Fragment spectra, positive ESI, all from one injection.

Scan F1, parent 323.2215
{"peaks": [[305.209,88],[291.196,57,"C18H27O3+"],[273.185,100,"C18H25O2+"],[245.190,86,"C17H25O+"],[227.182,64],[218.867,43],[208.882,54],[171.116,41,"C13H15+"],[131.086,42,"C10H11+"],[119.086,40,"C9H11+"]]}
Best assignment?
Ion formula C19H31O4+; adduct and structure open. RT = 11.3 min Collision energy 32.

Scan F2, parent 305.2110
{"peaks": [[305.212,79,"precursor"],[273.185,100,"C18H25O2+"],[255.174,27,"C18H23O+"],[227.180,41,"C17H23+"],[220.885,47],[218.868,54],[202.873,32],[171.116,32],[157.101,20,"C12H13+"],[131.086,26,"C10H11+"]]}
Annotation?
Ion formula C19H29O3+; adduct and structure open. RT = 11.3 min Collision energy 32.

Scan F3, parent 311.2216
{"peaks": [[293.211,54,"C18H29O3+"],[275.201,100,"C18H27O2+"],[257.189,26,"C18H25O+"],[249.185,66,"C16H25O2+"],[231.175,80,"C16H23O+"],[177.128,29,"C12H17O+"],[159.117,27,"C12H15+"],[133.101,33,"C10H13+"],[109.101,28,"C8H13+"],[67.054,29,"C5H7+"]]}
What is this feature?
Ion formula C18H31O4+; adduct and structure open. RT = 11.3 min Collision energy 32.

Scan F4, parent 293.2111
{"peaks": [[293.212,100,"precursor"],[275.200,71,"C18H27O2+"],[257.190,21,"C18H25O+"],[159.117,15,"C12H15+"],[149.096,17,"C10H13O+"],[145.101,15,"C11H13+"],[133.101,15,"C10H13+"],[131.086,16,"C10H11+"],[109.101,33,"C8H13+"],[67.054,31,"C5H7+"]]}
Which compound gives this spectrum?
Ion formula C18H29O3+; adduct and structure open. RT = 11.3 min Collision energy 32.

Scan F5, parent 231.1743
{"peaks": [[231.174,100,"precursor"],[213.164,4,"C16H21+"],[187.148,22,"C14H19+"],[161.133,13,"C12H17+"],[161.097,5,"C11H13O+"],[133.101,7,"C10H13+"],[131.086,10,"C10H11+"],[117.070,17,"C9H9+"],[105.070,5,"C8H9+"],[71.086,5,"C5H11+"]]}
What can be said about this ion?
Ion formula C16H23O+; adduct and structure open. RT = 11.3 min Collision energy 32.

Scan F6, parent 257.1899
{"peaks": [[257.191,100,"precursor"],[242.929,6],[239.180,16,"C18H23+"],[187.112,9,"C13H15O+"],[183.117,10,"C14H15+"],[173.133,8,"C13H17+"],[169.101,6,"C13H13+"],[157.101,6,"C12H13+"],[131.086,8,"C10H11+"],[129.070,12,"C10H9+"]]}
What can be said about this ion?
Ion formula C18H25O+; adduct and structure open. RT = 11.3 min Collision energy 32.

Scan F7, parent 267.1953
{"peaks": [[249.185,95,"C16H25O2+"],[231.174,88,"C16H23O+"],[213.165,29,"C16H21+"],[203.179,100,"C15H23+"],[147.118,46,"C11H15+"],[133.101,75,"C10H13+"],[121.101,40,"C9H13+"],[119.086,52,"C9H11+"],[81.070,31,"C6H9+"],[67.054,28,"C5H7+"]]}
Which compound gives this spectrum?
Ion formula C16H27O3+; adduct and structure open. RT = 11.3 min Collision energy 32.

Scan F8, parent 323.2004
{"peaks": [[323.201,100,"precursor"],[305.190,17,"C22H25O+"],[213.127,14,"C15H17O+"],[208.884,10],[135.081,7,"C9H11O+"],[131.086,7,"C10H11+"],[117.070,7,"C9H9+"],[105.070,9,"C8H9+"],[93.069,7,"C7H9+"],[81.070,7,"C6H9+"]]}
Annotation?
Ion formula C22H27O2+; adduct and structure open. RT = 11.3 min Collision energy 32.

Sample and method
Source: Homo sapiens
MS platform: Thermo Q Exactive HF-X Orbitrap
This injection: birth outcome: Not-live birth; material: seminal plasma; clinical group: normal semen quality; seminal quality: NSQ; chromatography: Reversed phase; Acquity UPLC HSS T3 C18 (100 x 2.1mm, 1.8um)
Study: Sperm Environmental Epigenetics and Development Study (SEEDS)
